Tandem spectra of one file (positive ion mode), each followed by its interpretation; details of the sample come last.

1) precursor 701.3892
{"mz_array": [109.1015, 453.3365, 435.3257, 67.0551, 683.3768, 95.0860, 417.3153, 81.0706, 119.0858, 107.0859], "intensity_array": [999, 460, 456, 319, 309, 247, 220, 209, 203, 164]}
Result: Ion formula C39H57O11+; adduct and structure open. (p = 0.94). Energy setting: 27.5.
Annotated peaks: 453.3365 C30H45O3+ | 435.3257 C30H43O2+ | 417.3153 C30H41O+ | 119.0858 C9H11+ | 109.1015 C8H13+ | 107.0859 C8H11+ | 95.0860 C7H11+ | 81.0706 C6H9+ | 67.0551 C5H7+

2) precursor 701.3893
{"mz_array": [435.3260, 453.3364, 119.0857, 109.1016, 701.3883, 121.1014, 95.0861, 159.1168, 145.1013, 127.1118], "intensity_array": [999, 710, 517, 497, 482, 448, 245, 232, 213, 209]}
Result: Ion formula C39H57O11+; adduct and structure open. (p = 0.94). Energy setting: 27.5.
Annotated peaks: 701.3883 C39H57O11+ precursor | 453.3364 C30H45O3+ | 435.3260 C30H43O2+ | 159.1168 C12H15+ | 145.1013 C11H13+ | 127.1118 C8H15O+ | 121.1014 C9H13+ | 119.0857 C9H11+ | 109.1016 C8H13+ | 95.0861 C7H11+

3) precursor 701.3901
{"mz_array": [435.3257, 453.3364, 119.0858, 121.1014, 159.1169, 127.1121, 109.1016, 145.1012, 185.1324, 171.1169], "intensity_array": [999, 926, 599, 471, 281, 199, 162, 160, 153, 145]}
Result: Ion formula C39H57O11+; adduct and structure open. (p = 0.94). Energy setting: 27.5.
Annotated peaks: 453.3364 C30H45O3+ | 435.3257 C30H43O2+ | 185.1324 C14H17+ | 171.1169 C13H15+ | 159.1169 C12H15+ | 145.1012 C11H13+ | 127.1121 C8H15O+ | 121.1014 C9H13+ | 119.0858 C9H11+ | 109.1016 C8H13+

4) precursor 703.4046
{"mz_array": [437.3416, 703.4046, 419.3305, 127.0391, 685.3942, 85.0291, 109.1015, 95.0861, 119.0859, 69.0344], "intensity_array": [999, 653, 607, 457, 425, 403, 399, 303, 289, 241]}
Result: Ion formula C39H59O11+; adduct and structure open. (p = 0.93). Energy setting: 27.5.
Annotated peaks: 703.4046 C39H59O11+ precursor | 685.3942 C39H57O10+ | 437.3416 C30H45O2+ | 419.3305 C30H43O+ | 127.0391 C6H7O3+ | 119.0859 C9H11+ | 109.1015 C8H13+ | 95.0861 C7H11+ | 85.0291 C4H5O2+ | 69.0344 C4H5O+

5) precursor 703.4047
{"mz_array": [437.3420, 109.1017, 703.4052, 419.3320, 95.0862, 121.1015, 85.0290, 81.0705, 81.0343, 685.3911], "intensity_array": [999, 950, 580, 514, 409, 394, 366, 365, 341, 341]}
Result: Ion formula C39H59O11+; adduct and structure open. (p = 0.93). Energy setting: 27.5.
Annotated peaks: 703.4052 C39H59O11+ precursor | 437.3420 C30H45O2+ | 419.3320 C30H43O+ | 121.1015 C9H13+ | 109.1017 C8H13+ | 95.0862 C7H11+ | 85.0290 C4H5O2+ | 81.0705 C6H9+ | 81.0343 C5H5O+

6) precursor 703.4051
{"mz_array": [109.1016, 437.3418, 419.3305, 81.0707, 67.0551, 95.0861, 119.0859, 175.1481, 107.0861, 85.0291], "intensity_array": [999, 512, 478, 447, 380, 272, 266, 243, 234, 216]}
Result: Ion formula C39H59O11+; adduct and structure open. (p = 0.93). Energy setting: 27.5.
Annotated peaks: 437.3418 C30H45O2+ | 419.3305 C30H43O+ | 175.1481 C13H19+ | 119.0859 C9H11+ | 109.1016 C8H13+ | 107.0861 C8H11+ | 95.0861 C7H11+ | 85.0291 C4H5O2+ | 81.0707 C6H9+ | 67.0551 C5H7+

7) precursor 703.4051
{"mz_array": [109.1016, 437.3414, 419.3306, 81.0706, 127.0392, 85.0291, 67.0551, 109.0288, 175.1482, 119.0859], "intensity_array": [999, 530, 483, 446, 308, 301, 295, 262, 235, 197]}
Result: Ion formula C39H59O11+; adduct and structure open. (p = 0.93). Energy setting: 27.5.
Annotated peaks: 437.3414 C30H45O2+ | 419.3306 C30H43O+ | 175.1482 C13H19+ | 127.0392 C6H7O3+ | 119.0859 C9H11+ | 109.1016 C8H13+ | 109.0288 C6H5O2+ | 85.0291 C4H5O2+ | 81.0706 C6H9+ | 67.0551 C5H7+

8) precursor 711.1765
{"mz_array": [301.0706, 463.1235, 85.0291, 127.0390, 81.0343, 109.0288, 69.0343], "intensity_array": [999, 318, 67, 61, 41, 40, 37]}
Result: Ion C31H35O19+, likely [M+H]+ of C31H34O19; structure open. (p = 0.98). Energy setting: 27.5.
Structure candidates for C31H34O19 [M+H]+, most likely first: COc1cc(O)c2c(=O)c(OC3OC(COC(=O)CC(=O)O)C(O)C(O)C3O)c(-c3ccc(OC4OC(CO)C(O)C(O)C4O)cc3)oc2c1 0.44 | not listed 0.56
Annotated peaks: 463.1235 C22H23O11+ | 301.0706 C16H13O6+ | 127.0390 C6H7O3+ | 109.0288 C6H5O2+ | 85.0291 C4H5O2+ | 81.0343 C5H5O+

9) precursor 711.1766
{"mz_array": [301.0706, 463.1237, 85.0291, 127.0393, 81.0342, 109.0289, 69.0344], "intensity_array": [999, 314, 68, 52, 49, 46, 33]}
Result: Ion C31H35O19+, likely [M+H]+ of C31H34O19; structure open. (p = 0.98). Energy setting: 27.5.
Structure candidates for C31H34O19 [M+H]+, most likely first: COc1cc(O)c2c(=O)c(OC3OC(COC(=O)CC(=O)O)C(O)C(O)C3O)c(-c3ccc(OC4OC(CO)C(O)C(O)C4O)cc3)oc2c1 0.44 | not listed 0.56
Annotated peaks: 463.1237 C22H23O11+ | 301.0706 C16H13O6+ | 127.0393 C6H7O3+ | 109.0289 C6H5O2+ | 85.0291 C4H5O2+ | 81.0342 C5H5O+

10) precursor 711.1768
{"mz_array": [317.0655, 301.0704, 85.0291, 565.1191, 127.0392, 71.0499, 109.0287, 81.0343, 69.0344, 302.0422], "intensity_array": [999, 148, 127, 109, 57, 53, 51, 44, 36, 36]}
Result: Ion C31H35O19+, likely [M+H]+ of C31H34O19; structure open. (p = 0.99). Energy setting: 27.5.
Structure candidates for C31H34O19 [M+H]+, most likely first: COc1cc(-c2oc3cc(O)cc(O)c3c(=O)c2OC2OC(COC(=O)CC(=O)O)C(O)C(O)C2OC2OC(C)C(O)C(O)C2O)ccc1O (in silico) 0.09 | COc1cc(-c2oc3cc(OC4OC(C)C(O)C(O)C4O)cc(O)c3c(=O)c2OC2OC(COC(=O)CC(=O)O)C(O)C(O)C2O)ccc1O (in silico) 0.03 | not listed 0.88
Annotated peaks: 565.1191 C25H25O15+ | 317.0655 C16H13O7+ | 301.0704 C16H13O6+ | 127.0392 C6H7O3+ | 109.0287 C6H5O2+ | 85.0291 C4H5O2+ | 81.0343 C5H5O+ | 71.0499 C4H7O+

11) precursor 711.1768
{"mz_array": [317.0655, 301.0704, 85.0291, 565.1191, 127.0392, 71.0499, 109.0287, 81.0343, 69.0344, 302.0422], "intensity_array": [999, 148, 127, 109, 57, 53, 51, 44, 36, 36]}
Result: Ion C31H35O19+, likely [M+H]+ of C31H34O19; structure open. (p = 0.99). Energy setting: 27.5.
Structure candidates for C31H34O19 [M+H]+, most likely first: COc1cc(-c2oc3cc(O)cc(O)c3c(=O)c2OC2OC(COC(=O)CC(=O)O)C(O)C(O)C2OC2OC(C)C(O)C(O)C2O)ccc1O (in silico) 0.09 | COc1cc(-c2oc3cc(OC4OC(C)C(O)C(O)C4O)cc(O)c3c(=O)c2OC2OC(COC(=O)CC(=O)O)C(O)C(O)C2O)ccc1O (in silico) 0.03 | not listed 0.88
Annotated peaks: 565.1191 C25H25O15+ | 317.0655 C16H13O7+ | 301.0704 C16H13O6+ | 127.0392 C6H7O3+ | 109.0287 C6H5O2+ | 85.0291 C4H5O2+ | 81.0343 C5H5O+ | 71.0499 C4H7O+

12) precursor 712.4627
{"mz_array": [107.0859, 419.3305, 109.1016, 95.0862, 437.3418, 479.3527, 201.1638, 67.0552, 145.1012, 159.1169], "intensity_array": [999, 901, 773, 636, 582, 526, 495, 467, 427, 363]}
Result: Ion C38H66NO11+, likely [M+NH4]+ of C38H62O11; structure open. (p = 0.98). Energy setting: 27.5.
Annotated peaks: 201.1638 C15H21+ | 159.1169 C12H15+ | 145.1012 C11H13+ | 109.1016 C8H13+ | 107.0859 C8H11+ | 95.0862 C7H11+ | 67.0552 C5H7+

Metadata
Species named by the depositors: Astragalus membranaceus
Mass spectrometer: Q Exactive
Study: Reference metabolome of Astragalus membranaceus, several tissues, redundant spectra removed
